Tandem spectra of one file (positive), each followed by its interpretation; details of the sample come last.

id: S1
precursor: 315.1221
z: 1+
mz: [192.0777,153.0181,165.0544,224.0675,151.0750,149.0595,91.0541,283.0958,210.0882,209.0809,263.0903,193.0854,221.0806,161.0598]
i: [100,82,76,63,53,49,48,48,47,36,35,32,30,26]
Likely formula C18H18O5 ([M+H]+, ion C18H19O5+). (p = 0.73). Elutes at 5.0 min.
Assigned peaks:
- 91.0541 C7H7+
- 149.0595 C9H9O2+
- 151.0750 C9H11O2+
- 153.0181 C7H5O4+
- 161.0598 C10H9O2+
- 165.0544 C9H9O3+
- 192.0777 C11H12O3+•
- 193.0854 C11H13O3+
- 209.0809 C11H13O4+
- 210.0882 C11H14O4+•
- 221.0806 C12H13O4+ loss of C6H6O
- 224.0675 C11H12O5+•
- 263.0903 C14H15O5+ loss of C4H4
- 283.0958 C17H15O4+ loss of CH4O

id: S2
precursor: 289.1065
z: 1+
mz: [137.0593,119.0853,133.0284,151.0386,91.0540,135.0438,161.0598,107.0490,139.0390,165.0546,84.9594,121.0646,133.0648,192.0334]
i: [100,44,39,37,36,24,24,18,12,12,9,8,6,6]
Likely formula C16H16O5 ([M+H]+, ion C16H17O5+). (p = 0.93). Elutes at 5.0 min.
Ranked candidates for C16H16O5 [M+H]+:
- 1,2-bis(4-hydroxy-3-methoxyphenyl)ethanone, COc1cc(CC(=O)c2ccc(O)c(OC)c2)ccc1O: 0.06
- Ascomfuran A, COc1cc(O)c2c(c1)COC2c1c(O)cc(C)cc1O: 0.04
- none of these: 0.90
Assigned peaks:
- 91.0540 C7H7+
- 107.0490 C7H7O+
- 119.0853 C9H11+
- 121.0646 C8H9O+
- 133.0284 C8H5O2+
- 133.0648 C9H9O+
- 135.0438 C8H7O2+
- 137.0593 C8H9O2+
- 139.0390 C7H7O3+
- 151.0386 C8H7O3+
- 161.0598 C10H9O2+
- 165.0546 C9H9O3+

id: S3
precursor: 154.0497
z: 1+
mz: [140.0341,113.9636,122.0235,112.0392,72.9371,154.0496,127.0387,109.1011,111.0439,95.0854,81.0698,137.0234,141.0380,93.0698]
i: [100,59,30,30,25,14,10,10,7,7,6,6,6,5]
Likely formula C7H7NO3 ([M+H]+, ion C7H8NO3+). (p = 0.94). Elutes at 5.1 min.
Assigned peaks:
- 111.0439 C6H7O2+ loss of HNCO
- 112.0392 C5H6NO2+ loss of C2H2O
- 122.0235 C6H4NO2+ loss of CH4O
- 127.0387 C6H7O3+ loss of HCN
- 137.0234 C7H5O3+ loss of NH3
- 140.0341 C6H6NO3+ loss of CH2
- 154.0496 C7H8NO3+ (precursor)

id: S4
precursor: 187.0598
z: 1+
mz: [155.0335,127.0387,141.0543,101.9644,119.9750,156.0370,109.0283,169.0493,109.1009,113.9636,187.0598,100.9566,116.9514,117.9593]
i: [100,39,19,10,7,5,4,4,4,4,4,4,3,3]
Likely formula C8H10O5 ([M+H]+, ion C8H11O5+). (p = 0.98). Elutes at 5.1 min.
Ranked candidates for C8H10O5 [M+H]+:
- methyl 2-(3-methoxy-5-oxo-2H-furan-2-yl)acetate, COC(=O)CC1OC(=O)C=C1OC: 0.32
- methyl 5-hydroxy-4,5-dimethyl-2-oxofuran-3-carboxylate, COC(=O)C1=C(C)C(C)(O)OC1=O: 0.04
- none of these: 0.64
Assigned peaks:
- 109.0283 C6H5O2+ loss of C2H6O3
- 127.0387 C6H7O3+ loss of C2H4O2
- 141.0543 C7H9O3+ loss of CH2O2
- 155.0335 C7H7O4+ loss of CH4O
- 169.0493 C8H9O4+ loss of H2O
- 187.0598 C8H11O5+ (precursor)

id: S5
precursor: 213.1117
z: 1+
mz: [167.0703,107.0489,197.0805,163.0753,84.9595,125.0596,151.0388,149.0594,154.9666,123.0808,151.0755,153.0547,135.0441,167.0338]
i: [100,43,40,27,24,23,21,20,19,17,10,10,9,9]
Likely formula C11H16O4 ([M+H]+, ion C11H17O4+). (p = 0.99). Elutes at 5.1 min.
Assigned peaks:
- 107.0489 C7H7O+
- 123.0808 C8H11O+ loss of C3H6O3
- 125.0596 C7H9O2+ loss of C4H8O2
- 135.0441 C8H7O2+ loss of C3H10O2
- 149.0594 C9H9O2+ loss of C2H8O2
- 151.0388 C8H7O3+ loss of C3H10O
- 151.0755 C9H11O2+ loss of C2H6O2
- 153.0547 C8H9O3+ loss of C3H8O
- 163.0753 C10H11O2+ loss of CH6O2
- 167.0703 C9H11O3+ loss of C2H6O
- 197.0805 C10H13O4+ loss of CH4

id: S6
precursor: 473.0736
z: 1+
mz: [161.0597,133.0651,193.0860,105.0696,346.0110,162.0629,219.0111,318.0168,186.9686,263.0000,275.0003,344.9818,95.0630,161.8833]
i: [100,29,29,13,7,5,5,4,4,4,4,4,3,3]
Unknown. Elutes at 5.1 min.

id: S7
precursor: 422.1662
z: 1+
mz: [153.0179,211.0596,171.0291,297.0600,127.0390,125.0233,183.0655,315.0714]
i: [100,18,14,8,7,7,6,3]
Likely formula C17H24O11 ([M+NH4]+, ion C17H28NO11+). Class: Benzene and substituted derivatives. (p = 0.97). Elutes at 5.1 min.
Ranked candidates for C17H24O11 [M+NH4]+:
- CC(O)C(C)OC1OC(COC(=O)c2cc(O)c(O)c(O)c2)C(O)C(O)C1O (in silico): 0.16
- none of these: 0.84
Assigned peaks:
- 125.0233 C6H5O3+
- 127.0390 C6H7O3+
- 153.0179 C7H5O4+
- 171.0291 C7H7O5+
- 183.0655 C9H11O4+
- 211.0596 C10H11O5+

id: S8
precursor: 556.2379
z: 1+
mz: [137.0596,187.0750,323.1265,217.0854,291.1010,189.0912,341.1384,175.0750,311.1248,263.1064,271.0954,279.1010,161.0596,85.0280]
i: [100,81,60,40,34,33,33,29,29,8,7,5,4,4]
COc1cc(C(O)C2COC(c3ccc(OC4OC(CO)C(O)C(O)C4O)c(OC)c3)C2CO)ccc1O or a close isomer (C26H34O12, [M+NH4]+). (p = 0.93). Elutes at 5.2 min.
Ranked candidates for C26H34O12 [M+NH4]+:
- olivil 4-O-glucopyranoside, COc1cc(CC2(O)COC(c3ccc(OC4OC(CO)C(O)C(O)C4O)c(OC)c3)C2CO)ccc1O: 0.08
- COc1cc(C(O)C2COC(c3ccc(OC4OC(CO)C(O)C(O)C4O)c(OC)c3)C2CO)ccc1O: 0.08
- Olivil 4'-O-glucoside, COc1cc(C2OCC(O)(Cc3ccc(OC4OC(CO)C(O)C(O)C4O)c(OC)c3)C2CO)ccc1O: 0.06
- COc1cc2c(cc1O)CC(O)(CO)C(CO)C2c1ccc(OC2OC(CO)C(O)C(O)C2O)c(OC)c1: 0.05
- Tanegoside (Not validated), COc1cc(C2OCC(C(OC3OC(CO)C(O)C(O)C3O)c3ccc(O)c(OC)c3)C2CO)ccc1O: 0.04
- none of these: 0.69
Assigned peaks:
- 85.0280 C4H5O2+
- 137.0596 C8H9O2+
- 161.0596 C10H9O2+
- 175.0750 C11H11O2+
- 187.0750 C12H11O2+
- 189.0912 C12H13O2+
- 217.0854 C13H13O3+
- 263.1064 C18H15O2+
- 271.0954 C16H15O4+
- 279.1010 C18H15O3+
- 291.1010 C19H15O3+

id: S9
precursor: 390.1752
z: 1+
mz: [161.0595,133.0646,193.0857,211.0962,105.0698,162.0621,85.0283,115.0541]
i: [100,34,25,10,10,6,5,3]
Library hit: Syringin; C17H24O9; [M+NH4]+; COc1cc(C=CCO)cc(OC)c1OC1OC(CO)C(O)C(O)C1O. Regioisomers cannot be ruled out by MS2. Elutes at 5.2 min.
Assigned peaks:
- 85.0283 C4H5O2+
- 105.0698 C8H9+
- 115.0541 C9H7+
- 133.0646 C9H9O+
- 161.0595 C10H9O2+
- 193.0857 C11H13O3+
- 211.0962 C11H15O4+

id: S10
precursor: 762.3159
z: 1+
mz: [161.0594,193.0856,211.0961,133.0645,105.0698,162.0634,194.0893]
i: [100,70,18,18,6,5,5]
Likely formula C34H48O18 ([M+NH4]+, ion C34H52NO18+). (p = 0.99). Elutes at 5.2 min.
Assigned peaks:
- 105.0698 C8H9+
- 133.0645 C9H9O+
- 161.0594 C10H9O2+
- 193.0856 C11H13O3+
- 211.0961 C11H15O4+

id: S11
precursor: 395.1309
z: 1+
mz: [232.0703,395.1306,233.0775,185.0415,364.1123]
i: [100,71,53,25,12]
Syringin, COc1cc(C=CCO)cc(OC)c1OC1OC(CO)C(O)C(O)C1O or a close isomer (C17H24O9, [M+Na]+). (p = 0.91). Elutes at 5.2 min.
Ranked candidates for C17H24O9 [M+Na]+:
- Syringin, COc1cc(C=CCO)cc(OC)c1OC1OC(CO)C(O)C(O)C1O: 0.91
- none of these: 0.09
Assigned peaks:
- 185.0415 C6H10NaO5+
- 232.0703 C11H13NaO4+•
- 233.0775 C11H14NaO4+
- 364.1123 C16H21NaO8+•
- 395.1306 C17H24NaO9+ (precursor)

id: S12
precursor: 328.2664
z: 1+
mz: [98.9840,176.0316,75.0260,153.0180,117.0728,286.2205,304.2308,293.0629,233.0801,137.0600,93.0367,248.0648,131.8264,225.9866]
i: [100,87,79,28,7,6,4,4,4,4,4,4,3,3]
No confident match or formula. Elutes at 5.2 min.

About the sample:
The study covers: Bacteria, Fungi
Instrument: Q Exactive Plus
Extract: 50% methanol soak
Method: reverse phase LC-MS/MS, Q Exactive Plus
Material: wood shavings extract
Data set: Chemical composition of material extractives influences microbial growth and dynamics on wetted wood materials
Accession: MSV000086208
